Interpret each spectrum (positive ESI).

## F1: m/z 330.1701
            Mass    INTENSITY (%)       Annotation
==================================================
        137.0594             44.5 C8H9O2+ (piece *Cc1ccc(OC)c(O)c1)
        143.0489             23.2        C10H7O+
        151.0751              6.7       C9H11O2+
        175.0752             24.7      C11H11O2+
        192.1016            100.0 C11H14NO2+ (piece *C1c2cc(O)c(OC)cc2CCN1C)
Call: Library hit: Reticuline; C19H23NO4; [M+H]+; COc1ccc(CC2c3cc(O)c(OC)cc3CCN2C)cc1O. No standard was run, so an isomer is possible. Belongs to Organoheterocyclic compounds / Isoquinolines and derivatives. RT = 4.1 min

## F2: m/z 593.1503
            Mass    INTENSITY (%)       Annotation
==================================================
         85.0282             13.3        C4H5O2+
        269.0446             18.0       C15H9O5+
        271.0603              3.5
        281.0446              7.4       C16H9O5+
        297.0394              5.5       C16H9O6+
        299.0553            100.0      C16H11O6+
        309.0761              3.8
        323.0550             35.2      C18H11O6+
        327.0499             25.4      C17H11O7+
        337.0707              8.1      C19H13O6+
        351.0490              3.5
        353.0651             34.9      C19H13O7+
        365.0652             18.5      C20H13O7+
        383.0764             39.2      C20H15O8+
        401.0868             50.4      C20H17O9+
        419.0974             29.8     C20H19O10+
        429.0807              4.5     C21H17O10+
        447.0923             10.0     C21H19O11+
Call: C27H29O15+; most likely C27H28O15 as [M+H]+. No structure assigned. (p = 0.93). RT = 4.1 min

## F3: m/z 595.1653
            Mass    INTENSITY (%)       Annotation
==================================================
        287.0551              5.9      C15H11O6+
        299.0550             28.0      C16H11O6+
        311.0548             10.0      C17H11O6+
        329.0651            100.0      C17H13O7+
        339.0862              5.4      C19H15O6+
        353.0649             28.8      C19H13O7+
        359.0753             12.0      C18H15O8+
        367.0804              9.9      C20H15O7+
        371.0756              3.4
        383.0757             28.2      C20H15O8+
        395.0758             19.9
        413.0862             62.9      C21H17O9+
        431.0966             63.0     C21H19O10+
        449.1071             42.4     C21H21O11+
Call: Ion formula C27H31O15+; adduct and structure open. (p = 1.00). RT = 4.2 min

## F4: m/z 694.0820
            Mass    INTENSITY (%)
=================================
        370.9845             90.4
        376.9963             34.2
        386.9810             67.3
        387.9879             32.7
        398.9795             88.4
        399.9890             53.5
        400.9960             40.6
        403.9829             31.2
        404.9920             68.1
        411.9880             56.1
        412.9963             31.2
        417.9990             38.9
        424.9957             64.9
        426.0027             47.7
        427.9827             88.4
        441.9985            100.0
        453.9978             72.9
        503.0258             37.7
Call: No annotation. RT = 4.2 min

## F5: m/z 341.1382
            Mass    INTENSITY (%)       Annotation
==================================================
        105.0699             16.2          C8H9+
        129.0700              6.6         C10H9+
        131.0493              5.6         C9H7O+
        133.0649             22.5         C9H9O+
        137.0598            100.0        C8H9O2+
        159.0806              8.1       C11H11O+
        161.0598             25.7       C10H9O2+
        172.0522              6.9
        174.0679              6.1
        175.0757             28.5      C11H11O2+
        187.0756             32.3      C12H11O2+
        189.0913             10.3      C12H13O2+
        217.0863              5.9
        219.0808             10.4       C16H11O+
        231.0810              6.1
        251.1070             12.5      C17H15O2+
        263.1070              5.5      C18H15O2+
        279.1021              7.1
Call: Ion formula C20H21O5+; adduct and structure open. (p = 1.00). RT = 4.2 min

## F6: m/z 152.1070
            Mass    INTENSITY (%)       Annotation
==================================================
         55.0540             70.4          C4H7+
         58.0648             12.2         C3H8N+
         65.0384             13.9          C5H5+
         67.0539             27.7          C5H7+
         79.0539            100.0          C6H7+
         81.0696             30.8          C6H9+
         82.0648             41.6         C5H8N+
         83.0727             10.7
         88.0039             19.4
         91.0540             31.2          C7H7+
         96.9599             13.0
        101.0250             13.4
        106.0039             15.3
        110.0598             56.2        C6H8NO+
        111.0440             10.7
        114.9708             21.7
        115.9637             11.8
        128.9863             29.8
Call: Ion formula C9H14NO+; adduct and structure open. (p = 0.99). RT = 4.2 min

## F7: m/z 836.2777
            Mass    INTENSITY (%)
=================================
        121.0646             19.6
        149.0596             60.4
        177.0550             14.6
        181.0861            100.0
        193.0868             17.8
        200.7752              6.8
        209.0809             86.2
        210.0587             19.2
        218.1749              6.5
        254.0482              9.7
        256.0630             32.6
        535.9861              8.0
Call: Unknown. RT = 4.2 min

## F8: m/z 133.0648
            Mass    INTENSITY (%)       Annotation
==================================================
         51.0228              6.5          C4H3+
         55.0177              6.1         C3H3O+
         70.0648             10.2
         77.0383              8.5          C6H5+
         79.0539             50.1          C6H7+
         87.0632              8.8
         88.0214              7.5
         91.0536              4.9          C7H7+
         95.0489             21.4         C6H7O+
        103.0539             23.4          C8H7+
        105.0695            100.0          C8H9+
        107.0492              7.1         C7H7O+
        115.0540             12.4          C9H7+
        133.0643             27.8      precursor
Call: Formula only (level 4): ion C9H9O+; adduct uncertain. RT = 4.3 min

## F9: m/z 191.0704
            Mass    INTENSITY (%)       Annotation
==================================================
         55.0176              6.5         C3H3O+
         56.9647              4.8
         79.0539             22.7          C6H7+
         90.0461              3.2
         91.0540              3.2
         95.0490              6.4         C6H7O+
        103.0539             22.3          C8H7+
        105.0696            100.0          C8H9+
        110.9752              3.2
        115.0540             25.6          C9H7+
        118.0411             16.3        C8H6O+•
        118.9629              5.1
        128.9856              3.0
        131.0492              4.9         C9H7O+
        133.0646             44.6         C9H9O+
        161.0597              4.1       C10H9O2+
Call: Ion formula C11H11O3+; adduct and structure open. (p = 1.00). RT = 4.3 min

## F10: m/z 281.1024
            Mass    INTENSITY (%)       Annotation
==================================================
        103.0538             34.6          C8H7+
        105.0695              4.6          C8H9+
        107.0486              4.8         C7H7O+
        118.0409              8.1
        131.0487             67.4         C9H7O+
        132.0566             10.9        C9H8O+•
        133.0644              4.5         C9H9O+
        135.0800              4.4        C9H11O+
        148.0516             20.7       C9H8O2+•
        160.0515              5.2
        161.0588              3.1
        163.0750             54.0      C10H11O2+
        173.0596              6.0       C11H9O2+
        176.0466              5.3
        177.0544              4.0
        191.0699            100.0      C11H11O3+
        192.0777             13.1     C11H12O3+•
Call: C14H17O6+; most likely C14H16O6 as [M+H]+. No structure assigned. (p = 0.78). RT = 4.4 min

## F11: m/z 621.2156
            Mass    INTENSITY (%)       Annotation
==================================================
         95.0100              3.2
        185.0418             10.3     C6H10NaO5+
        201.0366             15.3     C6H10NaO6+
        203.0523             46.5     C6H12NaO6+
        217.0471              3.1
        232.0706            100.0   C11H13NaO4+•
        233.0783             22.9    C11H14NaO4+
        411.1393             25.4    C21H24NaO7+
        621.2139             14.5      precursor
Call: C28H38NaO14+; most likely C28H38O14 as [M+Na]+. No structure assigned. (p = 1.00). RT = 4.4 min.
Ranked candidates for C28H38O14 [M+Na]+: COc1cc(C(OC2OC(CO)C(O)C(O)C2O)C(CO)Oc2c(OC)cc(C=CCO)cc2OC)cc(OC)c1O: 49%; COc1cc(C(O)C(COC2OC(CO)C(O)C(O)C2O)Oc2c(OC)cc(CC=CO)cc2OC)cc(OC)c1O: 10%; COc1cc(C(O)C(COC2C(O)OC(CO)C(O)C2O)Oc2c(OC)cc(C=CCO)cc2OC)cc(OC)c1O: 4%; none of these: 37%

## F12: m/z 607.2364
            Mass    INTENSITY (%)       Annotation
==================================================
        189.0516             20.8     C9H10NaO3+
        190.0592              3.1
        444.1748             15.9   C22H29NaO8+•
        445.1828            100.0    C22H30NaO8+
        607.2349             22.8      precursor
Call: C28H40NaO13+; most likely C28H40O13 as [M+Na]+. No structure assigned. Class: Lignan glycosides. (p = 0.97). RT = 4.4 min.
Ranked candidates for C28H40O13 [M+Na]+: COc1cc(CC(CO)C(CO)Cc2cc(OC)c(OC3OC(CO)C(O)C(O)C3O)c(OC)c2)cc(OC)c1O: 45%; COCC(Cc1cc(OC)c(O)c(OC)c1)C(COC1OC(CO)C(O)C(O)C1O)Cc1cc(O)c(O)c(OC)c1: 4%; COc1cc(CC(CO)C(COC2OC(CO)C(O)C(O)C2O)Cc2cc(OC)c(O)c(OC)c2)cc(OC)c1O: 3%; none of these: 48%

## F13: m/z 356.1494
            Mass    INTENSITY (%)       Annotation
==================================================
        135.0436              3.3
        223.0750              9.5      C15H11O2+
        227.0702             12.3      C14H11O3+
        251.0701             22.5      C16H11O3+
        268.0730             10.1     C16H12O4+•
        269.0804              7.5      C16H13O4+
        279.0653             18.5      C17H11O4+
        283.0956              5.0      C17H15O4+
        296.0680             16.0     C17H12O5+•
        311.0913            100.0      C18H15O5+
Call: Ion formula C20H22NO5+; adduct and structure open. (p = 0.99). RT = 4.5 min

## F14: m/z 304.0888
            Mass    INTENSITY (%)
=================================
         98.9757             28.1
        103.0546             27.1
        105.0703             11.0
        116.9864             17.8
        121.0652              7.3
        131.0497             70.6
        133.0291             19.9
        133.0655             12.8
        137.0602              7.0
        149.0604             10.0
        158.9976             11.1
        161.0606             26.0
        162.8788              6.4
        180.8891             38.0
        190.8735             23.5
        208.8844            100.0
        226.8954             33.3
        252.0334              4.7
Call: Unassigned. RT = 4.6 min

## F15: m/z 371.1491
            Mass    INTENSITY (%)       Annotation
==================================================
         69.0332             18.6         C4H5O+
         85.0280             18.1        C4H5O2+
        101.0593             18.5        C5H9O2+
        105.0695             71.6          C8H9+
        111.0436             14.0        C6H7O2+
        115.0537             13.8          C9H7+
        121.0644             32.5         C8H9O+
        133.0644             84.2         C9H9O+
        135.0437             91.0        C8H7O2+
        137.0593             33.9        C8H9O2+
        149.0593             41.8        C9H9O2+
        161.0593             82.4       C10H9O2+
        167.0699             72.4       C9H11O3+
        177.0544             21.8       C10H9O3+
        181.0857             18.4      C10H13O3+
        187.0752             16.5      C12H11O2+
        193.0856            100.0      C11H13O3+
        217.0861             27.1      C13H13O3+
Call: Ion formula C21H23O6+; adduct and structure open. (p = 0.95). RT = 4.6 min

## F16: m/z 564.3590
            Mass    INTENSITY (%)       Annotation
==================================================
         87.0437             14.2        C4H7O2+
         89.0593            100.0 C4H9O2+ (piece *CCOCCO)
        131.0701              3.7
        133.0856             37.3 C6H13O3+ (piece *CCOCCOCCO)
        177.1118              4.2 C8H17O4+ (piece *CCOCCOCCOCCO)
Call: C24H50O13, seen as [M+NH4]+; assigned to dodecaethylene glycol, OCCOCCOCCOCCOCCOCCOCCOCCOCCOCCOCCOCCO. Class: Organooxygen compounds. (p = 0.96). RT = 4.7 min.
Ranked candidates for C24H50O13 [M+NH4]+: dodecaethylene glycol, OCCOCCOCCOCCOCCOCCOCCOCCOCCOCCOCCOCCO: 96%; none of these: 4%

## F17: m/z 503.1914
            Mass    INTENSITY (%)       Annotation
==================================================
         85.0281              5.3        C4H5O2+
        133.0644              4.2         C9H9O+
        137.0595            100.0        C8H9O2+
        161.0595             17.5       C10H9O2+
        175.0755             33.3      C11H11O2+
        187.0753             14.6      C12H11O2+
        199.0752              9.7      C13H11O2+
        219.0806              7.1       C16H11O+
        231.0807              4.5       C17H11O+
        247.0760              5.8
        251.1071             29.5
        259.0760              5.1
        263.1071              6.3
        279.1026             19.8
        291.1021             11.6
        292.1107              3.3
        311.1288             12.5
        323.1282              4.3      C20H19O4+
Call: Neutral formula C26H32O11 ([M+H-H2O]+); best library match Dehydrodiconiferyl alcohol 4-O-beta-D-glucopyranoside, SMILES COc1cc(C2Oc3c(OC)cc(C=CCO)cc3C2CO)ccc1OC1OC(CO)C(O)C(O)C1O. Isomers are not excluded. Class: 2-arylbenzofuran flavonoids. RT = 4.7 min

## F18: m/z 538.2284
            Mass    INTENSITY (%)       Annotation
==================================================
        131.0486              8.2         C9H7O+
        137.0594            100.0        C8H9O2+
        149.0594              7.4        C9H9O2+
        161.0594             25.2       C10H9O2+
        162.0674              3.9
        163.0385             11.1
        175.0751             35.2      C11H11O2+
        187.0749             11.6      C12H11O2+
        193.0858              6.0      C11H13O3+
        195.0644              3.4
        199.0754              4.2      C13H11O2+
        247.0748              3.9      C17H11O2+
        251.1064             16.1      C17H15O2+
        279.1018             21.7      C18H15O3+
        291.1013              7.1      C19H15O3+
        309.1122              4.3
        311.1278             17.1      C19H19O4+
        323.1270              6.8
Call: [M+NH4]+ of C26H32O11. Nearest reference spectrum Dehydrodiconiferyl alcohol 4-O-beta-D-glucopyranoside, c1(OC)cc(C2Oc3c(OC)cc(C=CCO)cc3C2CO)ccc1OC1OC(CO)C(O)C(O)C1O; the fit is partial, so an isomer is as likely. (Phenylpropanoids and polyketides / 2-arylbenzofuran flavonoids). RT = 4.7 min

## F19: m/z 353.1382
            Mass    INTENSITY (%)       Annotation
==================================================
         73.0326              5.2
        131.0486             17.0         C9H7O+
        135.0437            100.0        C8H7O2+
        137.0593             10.4        C8H9O2+
        161.0598             11.5       C10H9O2+
        175.0755              5.6      C11H11O2+
        180.1882              5.2
        201.0369              9.5
        201.0553              7.0
        203.0519             16.9
        236.1253              6.4
        265.8225              7.3
Call: Ion formula C21H21O5+; adduct and structure open. (p = 0.97). RT = 4.8 min

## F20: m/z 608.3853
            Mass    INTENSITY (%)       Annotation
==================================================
         87.0437             16.9        C4H7O2+
         89.0593            100.0 C4H9O2+ (piece *CCOCCO)
         98.1054              4.0
        133.0856             45.9 C6H13O3+ (piece *CCOCCOCCO)
        144.1542              4.6
        252.9892              4.9
        288.9343              4.8
        325.7404              5.1
        356.6983              4.5
        387.3694              4.5
        501.6985              4.8
Call: C26H54O14, seen as [M+NH4]+; assigned to HO-PEG13-OH, OCCOCCOCCOCCOCCOCCOCCOCCOCCOCCOCCOCCOCCO. Class: Organooxygen compounds. (p = 0.94). RT = 4.8 min.
Ranked candidates for C26H54O14 [M+NH4]+: HO-PEG13-OH, OCCOCCOCCOCCOCCOCCOCCOCCOCCOCCOCCOCCOCCO: 94%; none of these: 6%

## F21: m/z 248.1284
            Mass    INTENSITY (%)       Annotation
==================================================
         72.0441              7.1        C3H6NO+
         84.9594             20.8
         91.0543              7.8          C7H7+
         97.0285              6.8        C5H5O2+
        116.8695              6.3
        122.0963              8.7        C8H12N+
        123.0438              7.5        C7H7O2+
        131.0495              5.9         C9H7O+
        131.0853             87.5        C10H11+
        141.0697              9.2         C11H9+
        144.0577              8.3
        159.0802            100.0       C11H11O+
        177.0913             32.7      C11H13O2+
        179.9042              8.0
Call: Ion formula C14H18NO3+; adduct and structure open. Class: Tetrahydroisoquinolines. (p = 1.00). RT = 4.8 min

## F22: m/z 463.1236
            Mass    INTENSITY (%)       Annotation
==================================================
        147.0438              7.4        C9H7O2+
        151.0388              5.7        C8H7O3+
        261.0380              5.0       C13H9O6+
        313.0706             51.6      C17H13O6+
        314.0792              4.9
        325.0704              8.8      C18H13O6+
        327.0863              5.9      C18H15O6+
        328.0577              5.1
        343.0808            100.0      C18H15O7+
        353.1014             12.3      C20H17O6+
        355.0809              6.8      C19H15O7+
        367.0807             19.2      C20H15O7+
        373.0917             10.5      C19H17O8+
        381.0962             10.1      C21H17O7+
        397.0923              9.6      C21H17O8+
        409.0919              6.9      C22H17O8+
        427.1025             15.1      C22H19O9+
        445.1115              6.3     C22H21O10+
Call: Ion formula C22H23O11+; adduct and structure open. Class: Flavonoids. (p = 1.00). RT = 4.9 min

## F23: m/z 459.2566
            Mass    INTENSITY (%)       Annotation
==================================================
        203.0525             30.1     C6H12NaO6+
        261.2285              2.0
        279.1580              2.8
        279.1932             60.3    C15H28NaO3+
        297.2037             14.2    C15H30NaO4+
        339.1209              2.2
        357.1907              2.3
        459.2560            100.0      precursor
Call: C21H40NaO9+; most likely C21H40O9 as [M+Na]+. No structure assigned. Class: Fatty Acyls. (p = 0.97). RT = 4.9 min

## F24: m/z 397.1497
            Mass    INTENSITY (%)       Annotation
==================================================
         69.0332              6.8         C4H5O+
         81.0331             11.9         C5H5O+
         85.0280             23.0        C4H5O2+
         91.0538            100.0          C7H7+
         99.0436             11.7        C5H7O2+
        103.0386             12.5        C4H7O3+
        109.0280             13.4        C6H5O2+
        127.0385             20.3        C6H7O3+
        159.1158              3.3
Call: Ion formula C19H25O9+; adduct and structure open. (p = 0.99). RT = 5.0 min.
Ranked candidates: CC(O)(CC(=O)O)CC(=O)OCC1OC(OCc2ccccc2)C(O)C(O)C1O as [M+H-H2O]+: 30%; CC(=O)OCC1OC(OCc2ccccc2)C(O)C(OC(C)=O)C1OC(C)=O as [M+H]+: 12%; none of these: 58%

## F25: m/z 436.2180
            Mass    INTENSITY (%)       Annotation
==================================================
         69.0332             20.4         C4H5O+
         79.0538              8.4          C6H7+
         81.0332             17.0         C5H5O+
         81.0695             20.0          C6H9+
         85.0281             61.6        C4H5O2+
         87.0074             27.6        C3H3O3+
         91.0540              7.2          C7H7+
         93.0696             73.3          C7H9+
         95.0853             23.0         C7H11+
         97.0281             34.7        C5H5O2+
         99.0437             10.8        C5H7O2+
        105.0180             26.0        C3H5O4+
        107.0852            100.0         C8H11+
        109.0281             18.0        C6H5O2+
        127.0387             25.1        C6H7O3+
        135.1166             39.9        C10H15+
        149.0228              9.4        C8H5O3+
        159.0284             11.5        C6H7O5+
Call: C19H34NO10+; most likely C19H30O10 as [M+NH4]+. No structure assigned. (p = 0.98). RT = 5.0 min.
Ranked candidates for C19H30O10 [M+NH4]+: CC(C)C1=CC(OC2OC(COC(=O)CC(=O)O)C(O)C(O)C2O)C(C)(O)CC1: 11%; CC(C)C1=C(OC2OC(COC(=O)CC(=O)O)C(O)C(O)C2O)CC(C)(O)CC1: 4%; none of these: 85%

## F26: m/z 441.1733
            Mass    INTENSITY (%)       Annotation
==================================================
        160.9639              8.6
        193.1199              6.2    C10H18NaO2+
        201.0367              6.6     C6H10NaO6+
        206.9154             15.1
        217.0471             11.7    C10H10NaO4+
        232.0706            100.0   C11H13NaO4+•
        243.0464              9.5     C8H12NaO7+
        245.0636             13.9
        287.0378             45.6      C11H11O9+
        289.0534             58.6
        353.9768              4.9
Call: C19H30NaO10+; most likely C19H30O10 as [M+Na]+. No structure assigned. Another ion of the same compound would help confirm this. (p = 0.93). RT = 5.0 min

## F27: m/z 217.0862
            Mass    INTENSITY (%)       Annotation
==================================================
         55.0540             26.8          C4H7+
         83.0487             33.4         C5H7O+
         91.0538             27.4          C7H7+
        105.0694             10.8          C8H9+
        111.0436             26.6        C6H7O2+
        116.0615             15.1         C9H8+•
        128.0616             18.3        C10H8+•
        129.0695             37.7         C10H9+
        131.0852             15.5        C10H11+
        144.0567             34.6       C10H8O+•
        146.0726             10.1      C10H10O+•
        155.0699             14.6
        156.0565             24.1       C11H8O+•
        159.0801             94.1       C11H11O+
        161.0957             20.5       C11H13O+
        171.0440             10.2       C11H7O2+
        172.0517            100.0      C11H8O2+•
        187.0751             34.5      C12H11O2+
Call: Ion formula C13H13O3+; adduct and structure open. (p = 1.00). RT = 5.0 min

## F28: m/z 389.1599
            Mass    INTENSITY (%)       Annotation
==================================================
         91.0539             13.7          C7H7+
        107.0488             12.4         C7H7O+
        119.0488             20.2         C8H7O+
        131.0488              9.8         C9H7O+
        137.0594              9.7        C8H9O2+
        147.0437              9.8        C9H7O2+
        147.0801             12.5       C10H11O+
        149.0593             14.4        C9H9O2+
        151.0750             15.3       C9H11O2+
        159.0801             20.6       C11H11O+
        161.0593             77.3       C10H9O2+
        162.0672             35.9     C10H10O2+•
        167.0700            100.0       C9H11O3+
        175.0751             45.3      C11H11O2+
        179.0701             18.8      C10H11O3+
        187.0751             31.2      C12H11O2+
        190.0621             13.4     C11H10O3+•
        205.0856             53.6      C12H13O3+
Call: Ion formula C21H25O7+; adduct and structure open. (p = 1.00). RT = 5.0 min

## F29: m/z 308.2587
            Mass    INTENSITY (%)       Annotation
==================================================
         69.0698              4.7          C5H9+
         70.0650             11.7         C4H8N+
         72.0807             10.9        C4H10N+
         79.0541              5.2          C6H7+
         81.0698             34.8          C6H9+
         93.0697             14.5          C7H9+
         95.0854              4.4         C7H11+
        105.0698              4.6          C8H9+
        107.0854             13.9         C8H11+
        109.1011              4.8         C8H13+
        122.0963            100.0        C8H12N+
        124.1120              8.1        C8H14N+
        135.1168             15.5        C10H15+
        137.1199             41.8
        138.1277             81.9        C9H16N+
        147.1168              6.1        C11H15+
        150.1277             12.4       C10H16N+
        308.2585             18.7      precursor
Call: Ion formula C19H34NO2+; adduct and structure open. (p = 1.00). RT = 5.1 min

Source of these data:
Sample origin: Piper nigrum
Sample: method: Orbitrap ID-X, LC-MS/MS
Study: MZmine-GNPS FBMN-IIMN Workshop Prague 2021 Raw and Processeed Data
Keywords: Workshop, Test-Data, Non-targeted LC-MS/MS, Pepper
